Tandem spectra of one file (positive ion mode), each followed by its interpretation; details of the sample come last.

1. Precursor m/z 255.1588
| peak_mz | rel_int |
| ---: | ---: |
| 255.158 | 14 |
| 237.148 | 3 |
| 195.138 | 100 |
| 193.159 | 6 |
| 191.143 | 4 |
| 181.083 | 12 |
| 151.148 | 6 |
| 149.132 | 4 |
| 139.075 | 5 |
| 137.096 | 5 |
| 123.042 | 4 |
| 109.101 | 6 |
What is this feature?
The ion is C14H23O4+. Elutes at 244 s.
Annotated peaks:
m/z 109.101 C8H13+
m/z 137.096 C9H13O+
m/z 139.075 C8H11O2+
m/z 149.132 C11H17+
m/z 151.148 C11H19+
m/z 191.143 C13H19O+ loss of CH2O2 + H2O
m/z 193.159 C13H21O+ loss of CH2O3
m/z 195.138 C12H19O2+ loss of C2H4O2
m/z 255.158 C14H23O4+ precursor

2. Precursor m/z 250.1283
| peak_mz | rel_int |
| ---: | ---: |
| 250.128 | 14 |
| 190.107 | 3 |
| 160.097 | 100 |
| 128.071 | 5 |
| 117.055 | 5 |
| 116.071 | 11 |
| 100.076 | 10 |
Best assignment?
Ion C10H20NO6+, likely [M+H]+ of C10H19NO6; structure open. Class: Carboxylic acids and derivatives. Elutes at 289 s.
Annotated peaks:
m/z 100.076 C5H10NO+
m/z 116.071 C5H10NO2+
m/z 117.055 C5H9O3+
m/z 128.071 C6H10NO2+
m/z 160.097 C7H14NO3+ loss of C3H6O3
m/z 250.128 C10H20NO6+ precursor

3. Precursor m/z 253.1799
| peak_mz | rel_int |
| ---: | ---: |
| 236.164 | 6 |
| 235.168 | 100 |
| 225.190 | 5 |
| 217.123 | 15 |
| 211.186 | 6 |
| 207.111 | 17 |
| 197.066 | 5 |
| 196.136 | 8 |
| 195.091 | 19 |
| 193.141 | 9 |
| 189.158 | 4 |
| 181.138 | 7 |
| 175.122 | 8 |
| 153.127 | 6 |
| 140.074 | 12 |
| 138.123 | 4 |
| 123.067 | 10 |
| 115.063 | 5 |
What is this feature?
The ion is C15H25O3+. Elutes at 366 s.
Annotated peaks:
m/z 153.127 C10H17O+
m/z 235.168 C15H23O2+ loss of H2O

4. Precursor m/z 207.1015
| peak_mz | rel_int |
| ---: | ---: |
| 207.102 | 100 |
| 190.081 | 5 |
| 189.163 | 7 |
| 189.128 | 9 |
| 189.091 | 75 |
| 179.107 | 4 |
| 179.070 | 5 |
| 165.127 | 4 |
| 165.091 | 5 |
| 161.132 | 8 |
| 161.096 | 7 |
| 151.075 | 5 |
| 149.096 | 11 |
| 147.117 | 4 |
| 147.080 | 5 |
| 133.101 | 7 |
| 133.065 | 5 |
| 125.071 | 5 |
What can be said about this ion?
Ion C12H15O3+, likely [M+H]+ of C12H14O3; structure open. Elutes at 428 s.
Annotated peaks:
m/z 133.065 C9H9O+ loss of C3H6O2
m/z 133.101 C10H13+ loss of C2H2O3
m/z 147.080 C10H11O+ loss of C2H4O2
m/z 149.096 C10H13O+ loss of C2H2O2
m/z 151.075 C9H11O2+ loss of C3H4O
m/z 161.096 C11H13O+ loss of CH2O2
m/z 165.091 C10H13O2+ loss of C2H2O
m/z 179.070 C10H11O3+ loss of C2H4
m/z 179.107 C11H15O2+ loss of CO
m/z 189.091 C12H13O2+ loss of H2O
m/z 207.102 C12H15O3+ precursor

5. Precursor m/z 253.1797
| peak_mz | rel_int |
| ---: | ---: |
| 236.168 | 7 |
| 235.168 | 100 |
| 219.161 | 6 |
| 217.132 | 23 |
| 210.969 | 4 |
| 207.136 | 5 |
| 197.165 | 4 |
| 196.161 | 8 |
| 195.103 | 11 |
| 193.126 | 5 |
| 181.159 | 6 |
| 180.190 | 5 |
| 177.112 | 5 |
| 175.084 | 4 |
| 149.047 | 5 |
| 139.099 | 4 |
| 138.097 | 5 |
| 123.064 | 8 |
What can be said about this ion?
The ion is C15H25O3+. Elutes at 432 s.
Annotated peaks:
m/z 181.159 C12H21O+ loss of C3H4O2
m/z 235.168 C15H23O2+ loss of H2O

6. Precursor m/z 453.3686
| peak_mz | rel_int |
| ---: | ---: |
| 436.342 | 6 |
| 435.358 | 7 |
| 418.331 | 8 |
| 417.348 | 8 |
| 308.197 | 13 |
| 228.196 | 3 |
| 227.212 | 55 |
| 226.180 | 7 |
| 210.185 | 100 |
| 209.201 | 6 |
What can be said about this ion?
Ion formula probably C26H49N2O4+. Elutes at 452 s.
Annotated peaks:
m/z 209.201 C13H25N2+
m/z 210.185 C13H24NO+
m/z 226.180 C13H24NO2+
m/z 227.212 C13H27N2O+
m/z 308.197 C18H28O4+•
m/z 417.348 C26H45N2O2+ loss of 2 H2O
m/z 418.331 C26H44NO3+ loss of H2O + NH3
m/z 435.358 C26H47N2O3+ loss of H2O
m/z 436.342 C26H46NO4+ loss of NH3

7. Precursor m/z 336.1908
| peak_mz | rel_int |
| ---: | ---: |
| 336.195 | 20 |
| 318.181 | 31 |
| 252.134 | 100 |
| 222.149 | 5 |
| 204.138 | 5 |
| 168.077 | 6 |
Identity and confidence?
Ion C17H26N3O4+; neutral C17H25N3O4, RDBE 7; structure open. Elutes at 456 s.
Annotated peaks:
m/z 168.077 C7H10N3O2+
m/z 204.138 C13H18NO+
m/z 222.149 C13H20NO2+
m/z 252.134 C12H18N3O3+ loss of C5H8O
m/z 318.181 C17H24N3O3+ loss of H2O
m/z 336.195 C17H26N3O4+ precursor

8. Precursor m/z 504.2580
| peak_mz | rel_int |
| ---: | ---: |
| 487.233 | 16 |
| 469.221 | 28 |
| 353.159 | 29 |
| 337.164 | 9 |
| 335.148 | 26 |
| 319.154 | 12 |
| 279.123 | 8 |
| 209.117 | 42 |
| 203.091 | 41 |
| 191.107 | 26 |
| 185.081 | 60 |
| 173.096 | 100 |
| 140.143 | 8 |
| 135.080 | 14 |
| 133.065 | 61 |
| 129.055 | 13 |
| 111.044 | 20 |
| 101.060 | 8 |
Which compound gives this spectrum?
Ion C27H38NO8+, likely [M+NH4]+ of C27H34O8; structure open. Elutes at 464 s.
Structure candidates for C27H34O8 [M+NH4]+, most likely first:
CC(C)(c1ccc(OCC(O)COC(=O)CCCCC(=O)O)cc1)c1ccc(OCC2CO2)cc1 (in silico): 0.18
something else: 0.82
Annotated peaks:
m/z 101.060 C5H9O2+
m/z 111.044 C6H7O2+
m/z 129.055 C6H9O3+
m/z 133.065 C9H9O+
m/z 135.080 C9H11O+
m/z 173.096 C12H13O+
m/z 185.081 C9H13O4+
m/z 191.107 C12H15O2+
m/z 203.091 C9H15O5+
m/z 209.117 C12H17O3+
m/z 279.123 C15H19O5+
m/z 319.154 C18H23O5+
m/z 335.148 C18H23O6+
m/z 337.164 C18H25O6+
m/z 353.159 C18H25O7+
m/z 469.221 C27H33O7+ loss of H2O + NH3
m/z 487.233 C27H35O8+ loss of NH3

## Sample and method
Organism or sample type: Homo sapiens
Acquired on: LTQ Orbitrap Velos
Treatment: icMERS-CoV infection
Time: 0 h
Material: primary human airway epithelial cells
Method: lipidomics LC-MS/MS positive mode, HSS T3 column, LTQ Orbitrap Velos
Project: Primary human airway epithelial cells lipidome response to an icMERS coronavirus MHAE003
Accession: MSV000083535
